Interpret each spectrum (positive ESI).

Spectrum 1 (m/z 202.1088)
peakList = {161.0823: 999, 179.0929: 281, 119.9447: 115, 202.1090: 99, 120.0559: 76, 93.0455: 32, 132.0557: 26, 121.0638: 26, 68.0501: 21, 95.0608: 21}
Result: Composition C10H12N5+; not identified further. (p = 0.99). Observed at 884 s.
Fragment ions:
120.0559: C6H6N3+
161.0823: C8H9N4+
202.1090: C10H12N5+ precursor

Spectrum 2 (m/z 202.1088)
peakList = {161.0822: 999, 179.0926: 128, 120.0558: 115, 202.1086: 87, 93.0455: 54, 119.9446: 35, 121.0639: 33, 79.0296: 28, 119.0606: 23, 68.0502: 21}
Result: Composition C10H12N5+; not identified further. (p = 0.99). Observed at 844 s.
Fragment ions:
93.0455: C5H5N2+
120.0558: C6H6N3+
161.0822: C8H9N4+
202.1086: C10H12N5+ precursor

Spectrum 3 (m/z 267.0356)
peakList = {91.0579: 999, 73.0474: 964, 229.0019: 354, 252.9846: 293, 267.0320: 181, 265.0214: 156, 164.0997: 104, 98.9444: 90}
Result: Unassigned. Observed at 845 s.

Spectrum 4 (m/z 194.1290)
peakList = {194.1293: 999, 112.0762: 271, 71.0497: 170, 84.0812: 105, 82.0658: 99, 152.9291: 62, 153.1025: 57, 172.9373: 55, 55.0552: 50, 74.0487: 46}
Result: Composition C10H16N3O+; not identified further. (p = 0.99). Observed at 900 s.
Fragment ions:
55.0552: C4H7+
71.0497: C4H7O+
82.0658: C5H8N+
84.0812: C5H10N+
112.0762: C6H10NO+
153.1025: C8H13N2O+
194.1293: C10H16N3O+ precursor

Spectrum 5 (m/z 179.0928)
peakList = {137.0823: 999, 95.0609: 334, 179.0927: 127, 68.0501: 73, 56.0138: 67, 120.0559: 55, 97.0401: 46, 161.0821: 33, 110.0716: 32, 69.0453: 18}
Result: Composition C8H11N4O+; not identified further. (p = 1.00). Observed at 849 s.
Fragment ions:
56.0138: C2H2NO+
68.0501: C4H6N+
95.0609: C5H7N2+
97.0401: C4H5N2O+
120.0559: C6H6N3+
137.0823: C6H9N4+
179.0927: C8H11N4O+ precursor

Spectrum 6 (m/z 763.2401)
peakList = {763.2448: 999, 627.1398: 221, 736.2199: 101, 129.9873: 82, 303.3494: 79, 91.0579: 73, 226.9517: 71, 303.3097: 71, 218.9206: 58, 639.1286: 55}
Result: Unknown. Observed at 758 s.

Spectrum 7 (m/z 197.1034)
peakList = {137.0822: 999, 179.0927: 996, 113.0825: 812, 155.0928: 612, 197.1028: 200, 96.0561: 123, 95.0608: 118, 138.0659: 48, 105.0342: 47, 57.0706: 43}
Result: C8H13N4O2+; most likely C8H12N4O2 as [M+H]+. No structure assigned. (p = 0.99). Observed at 845 s.
Fragment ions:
57.0706: C4H9+
95.0608: C5H7N2+
96.0561: C4H6N3+
113.0825: C4H9N4+
137.0822: C6H9N4+
138.0659: C6H8N3O+
155.0928: C6H11N4O+
179.0927: C8H11N4O+
197.1028: C8H13N4O2+ precursor

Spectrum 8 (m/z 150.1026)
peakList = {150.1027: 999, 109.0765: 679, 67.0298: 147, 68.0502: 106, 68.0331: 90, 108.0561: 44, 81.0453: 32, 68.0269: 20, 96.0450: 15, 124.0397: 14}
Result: Composition C8H12N3+; not identified further. (p = 0.99). Observed at 879 s.
Fragment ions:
67.0298: C3H3N2+
68.0502: C4H6N+
81.0453: C4H5N2+
108.0561: C5H6N3+
109.0765: C6H9N2+
150.1027: C8H12N3+ precursor

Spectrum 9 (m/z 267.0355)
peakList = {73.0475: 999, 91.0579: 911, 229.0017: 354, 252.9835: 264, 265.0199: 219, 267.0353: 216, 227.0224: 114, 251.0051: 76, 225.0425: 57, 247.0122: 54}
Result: No confident match or formula. Observed at 904 s.

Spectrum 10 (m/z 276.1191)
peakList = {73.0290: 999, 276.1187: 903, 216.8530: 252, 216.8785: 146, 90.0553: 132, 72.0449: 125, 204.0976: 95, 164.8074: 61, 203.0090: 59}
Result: Composition C10H18N3O6+; not identified further. (p = 0.96). Observed at 797 s.
Fragment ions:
72.0449: C3H6NO+
73.0290: C3H5O2+
90.0553: C3H8NO2+
204.0976: C7H14N3O4+
276.1187: C10H18N3O6+ precursor

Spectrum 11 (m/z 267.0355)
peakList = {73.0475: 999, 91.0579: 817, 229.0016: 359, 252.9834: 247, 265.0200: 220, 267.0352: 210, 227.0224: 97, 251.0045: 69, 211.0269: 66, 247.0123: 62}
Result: No confident match or formula. Observed at 910 s.

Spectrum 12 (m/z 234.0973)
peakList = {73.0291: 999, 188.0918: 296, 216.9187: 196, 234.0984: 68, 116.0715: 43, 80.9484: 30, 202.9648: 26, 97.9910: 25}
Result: Composition C9H16NO6+; not identified further. Class: Carboxylic acids and derivatives. (p = 0.99). Observed at 769 s.
Fragment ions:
73.0291: C3H5O2+
116.0715: C5H10NO2+
188.0918: C8H14NO4+
234.0984: C9H16NO6+ precursor
Ranked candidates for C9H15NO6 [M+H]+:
2-[bis(2-formyloxyethyl)amino]ethyl formate, O=COCCN(CCOC=O)CCOC=O 0.42
3-[bis(2-formyloxyethyl)amino]propanoic acid, O=COCCN(CCOC=O)CCC(=O)O 0.05
3-[bis(2-carboxyethyl)amino]propanoic acid, O=C(O)CCN(CCC(=O)O)CCC(=O)O 0.04
other 0.49

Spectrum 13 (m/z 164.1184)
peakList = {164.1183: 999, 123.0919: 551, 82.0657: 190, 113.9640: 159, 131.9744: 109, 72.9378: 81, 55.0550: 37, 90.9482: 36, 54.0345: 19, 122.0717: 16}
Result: Composition C9H14N3+; not identified further. (p = 1.00). Observed at 872 s.
Fragment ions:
55.0550: C4H7+
82.0657: C5H8N+
123.0919: C7H11N2+
164.1183: C9H14N3+ precursor

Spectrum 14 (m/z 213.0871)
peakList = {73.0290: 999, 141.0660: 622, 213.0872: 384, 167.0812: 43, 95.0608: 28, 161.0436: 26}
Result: Composition C9H13N2O4+; not identified further. (p = 0.99). Observed at 831 s.
Fragment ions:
73.0290: C3H5O2+
141.0660: C6H9N2O2+
167.0812: C8H11N2O2+
213.0872: C9H13N2O4+ precursor

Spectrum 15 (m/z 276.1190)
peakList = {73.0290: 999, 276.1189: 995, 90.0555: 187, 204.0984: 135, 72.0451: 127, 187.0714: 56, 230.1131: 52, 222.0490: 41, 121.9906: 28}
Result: Composition C10H18N3O6+; not identified further. (p = 0.96). Observed at 831 s.
Fragment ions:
72.0451: C3H6NO+
73.0290: C3H5O2+
90.0555: C3H8NO2+
187.0714: C7H11N2O4+
204.0984: C7H14N3O4+
276.1189: C10H18N3O6+ precursor

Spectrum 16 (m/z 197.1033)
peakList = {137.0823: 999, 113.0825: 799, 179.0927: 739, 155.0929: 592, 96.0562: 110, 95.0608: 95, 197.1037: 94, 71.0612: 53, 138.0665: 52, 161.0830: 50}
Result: C8H13N4O2+; most likely C8H12N4O2 as [M+H]+. No structure assigned. (p = 0.99). Observed at 878 s.
Fragment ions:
71.0612: C3H7N2+
95.0608: C5H7N2+
96.0562: C4H6N3+
113.0825: C4H9N4+
137.0823: C6H9N4+
138.0665: C6H8N3O+
155.0929: C6H11N4O+
161.0830: C8H9N4+
179.0927: C8H11N4O+
197.1037: C8H13N4O2+ precursor

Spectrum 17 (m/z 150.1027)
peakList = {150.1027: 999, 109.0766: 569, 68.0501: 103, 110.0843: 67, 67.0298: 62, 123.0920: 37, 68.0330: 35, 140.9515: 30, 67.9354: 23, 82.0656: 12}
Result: Composition C8H12N3+; not identified further. (p = 0.99). Observed at 846 s.
Fragment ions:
67.0298: C3H3N2+
68.0501: C4H6N+
109.0766: C6H9N2+
123.0920: C7H11N2+
150.1027: C8H12N3+ precursor

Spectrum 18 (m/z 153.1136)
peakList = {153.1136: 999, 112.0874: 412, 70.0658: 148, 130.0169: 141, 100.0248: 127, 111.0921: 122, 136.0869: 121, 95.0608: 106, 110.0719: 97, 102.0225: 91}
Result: Composition C7H13N4+; not identified further. (p = 0.94). Observed at 865 s.
Fragment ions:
70.0658: C4H8N+
95.0608: C5H7N2+
110.0719: C5H8N3+
111.0921: C6H11N2+
112.0874: C5H10N3+
136.0869: C7H10N3+
153.1136: C7H13N4+ precursor

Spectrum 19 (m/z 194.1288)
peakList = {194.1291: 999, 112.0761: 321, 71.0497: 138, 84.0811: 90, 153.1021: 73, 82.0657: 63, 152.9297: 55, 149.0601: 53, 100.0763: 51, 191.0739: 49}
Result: Composition C10H16N3O+; not identified further. (p = 0.99). Observed at 939 s.
Fragment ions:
71.0497: C4H7O+
82.0657: C5H8N+
84.0811: C5H10N+
100.0763: C5H10NO+
112.0761: C6H10NO+
153.1021: C8H13N2O+
194.1291: C10H16N3O+ precursor

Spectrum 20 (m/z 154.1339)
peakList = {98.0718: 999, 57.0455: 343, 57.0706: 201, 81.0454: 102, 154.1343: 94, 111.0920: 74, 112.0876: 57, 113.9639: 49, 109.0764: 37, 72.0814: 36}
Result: C8H16N3+; most likely C8H15N3 as [M+H]+. No structure assigned. (p = 0.93). Observed at 844 s.
Fragment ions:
57.0455: C2H5N2+
57.0706: C4H9+
81.0454: C4H5N2+
98.0718: C4H8N3+
111.0920: C6H11N2+
112.0876: C5H10N3+
154.1343: C8H16N3+ precursor

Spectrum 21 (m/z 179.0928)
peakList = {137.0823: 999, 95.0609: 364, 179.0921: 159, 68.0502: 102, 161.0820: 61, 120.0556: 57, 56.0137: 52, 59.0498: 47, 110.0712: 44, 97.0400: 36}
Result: Composition C8H11N4O+; not identified further. (p = 1.00). Observed at 937 s.
Fragment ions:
56.0137: C2H2NO+
59.0498: C3H7O+
68.0502: C4H6N+
95.0609: C5H7N2+
110.0712: C5H8N3+
120.0556: C6H6N3+
137.0823: C6H9N4+
161.0820: C8H9N4+
179.0921: C8H11N4O+ precursor

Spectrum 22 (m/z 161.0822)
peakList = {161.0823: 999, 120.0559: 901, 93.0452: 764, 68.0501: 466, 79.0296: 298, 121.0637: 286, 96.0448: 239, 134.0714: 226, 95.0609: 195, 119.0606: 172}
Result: Composition C8H9N4+; not identified further. (p = 1.00). Observed at 855 s.
Fragment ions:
68.0501: C4H6N+
79.0296: C4H3N2+
93.0452: C5H5N2+
95.0609: C5H7N2+
119.0606: C7H7N2+
120.0559: C6H6N3+
121.0637: C6H7N3+•
134.0714: C7H8N3+
161.0823: C8H9N4+ precursor

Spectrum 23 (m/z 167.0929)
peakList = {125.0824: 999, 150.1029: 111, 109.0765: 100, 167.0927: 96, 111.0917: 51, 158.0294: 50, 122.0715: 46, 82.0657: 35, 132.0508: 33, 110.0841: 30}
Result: C7H11N4O+; most likely C7H10N4O as [M+H]+. No structure assigned. Class: Organonitrogen compounds. (p = 0.91). Observed at 866 s.
Fragment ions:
109.0765: C6H9N2+
111.0917: C6H11N2+
122.0715: C6H8N3+
125.0824: C5H9N4+
167.0927: C7H11N4O+ precursor
Ranked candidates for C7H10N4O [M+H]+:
CC(=O)Nc1nc(C)nc(C)n1 (in silico) 0.06
CC(=O)Nc1nnc(C)c(C)n1 (in silico) 0.05
N-[6-(methylamino)pyrimidin-4-yl]acetamide, CNc1cc(NC(C)=O)ncn1 0.04
other 0.85

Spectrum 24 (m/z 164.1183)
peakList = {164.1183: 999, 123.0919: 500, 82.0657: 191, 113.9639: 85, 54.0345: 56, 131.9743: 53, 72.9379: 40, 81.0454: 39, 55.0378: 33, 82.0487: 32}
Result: Composition C9H14N3+; not identified further. (p = 1.00). Observed at 845 s.
Fragment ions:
54.0345: C3H4N+
81.0454: C4H5N2+
82.0657: C5H8N+
123.0919: C7H11N2+
164.1183: C9H14N3+ precursor

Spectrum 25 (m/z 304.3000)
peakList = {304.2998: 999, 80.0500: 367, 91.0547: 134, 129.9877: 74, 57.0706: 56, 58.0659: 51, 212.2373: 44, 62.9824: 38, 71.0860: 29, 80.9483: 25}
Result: [M]+ of C21H38N: Cetylpyridinium, CCCCCCCCCCCCCCCC[n+]1ccccc1, or an isomer much like it. Class: Pyridines and derivatives. (p = 0.91). Observed at 718 s.
Fragment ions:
57.0706: C4H9+
58.0659: C3H8N+
71.0860: C5H11+
80.0500: C5H6N+
91.0547: C7H7+
212.2373: C14H30N+
304.2998: C21H38N+ precursor
Ranked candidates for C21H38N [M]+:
Cetylpyridinium, CCCCCCCCCCCCCCCC[n+]1ccccc1 0.91
other 0.09

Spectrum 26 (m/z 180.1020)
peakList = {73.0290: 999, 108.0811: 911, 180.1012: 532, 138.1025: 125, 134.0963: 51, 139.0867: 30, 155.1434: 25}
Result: Composition C10H14NO2+; not identified further. (p = 1.00). Observed at 833 s.
Fragment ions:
73.0290: C3H5O2+
108.0811: C7H10N+
134.0963: C9H12N+
180.1012: C10H14NO2+ precursor
Ranked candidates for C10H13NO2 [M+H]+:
3-hydroxy-N-(4-methylphenyl)propanamide, Cc1ccc(NC(=O)CCO)cc1 0.07
5-(3-hydroxypropionyl)-2,3-dihydro-1H-pyrrolizine, O=C(CCO)c1ccc2n1CCC2 0.03
other 0.90

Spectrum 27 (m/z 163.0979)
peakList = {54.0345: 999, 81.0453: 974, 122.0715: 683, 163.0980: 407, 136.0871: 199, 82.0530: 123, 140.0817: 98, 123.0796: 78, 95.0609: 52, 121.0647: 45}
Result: Composition C8H11N4+; not identified further. (p = 1.00). Observed at 844 s.
Fragment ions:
54.0345: C3H4N+
81.0453: C4H5N2+
95.0609: C5H7N2+
122.0715: C6H8N3+
136.0871: C7H10N3+
163.0980: C8H11N4+ precursor

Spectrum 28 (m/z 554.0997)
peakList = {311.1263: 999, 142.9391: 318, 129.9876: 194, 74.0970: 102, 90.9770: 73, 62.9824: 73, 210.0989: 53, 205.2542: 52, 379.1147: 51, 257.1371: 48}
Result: Unknown. Observed at 809 s.

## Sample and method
Source given for the study: environmental samples
Mass spectrometer: Q Exactive HF
Preparation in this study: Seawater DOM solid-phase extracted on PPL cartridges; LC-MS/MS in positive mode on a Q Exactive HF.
Run details: method: LC-MS/MS positive mode, Q Exactive HF; extract: PPL solid-phase extraction; material: seawater dissolved organic matter; setting: ocean cast 12
Dataset: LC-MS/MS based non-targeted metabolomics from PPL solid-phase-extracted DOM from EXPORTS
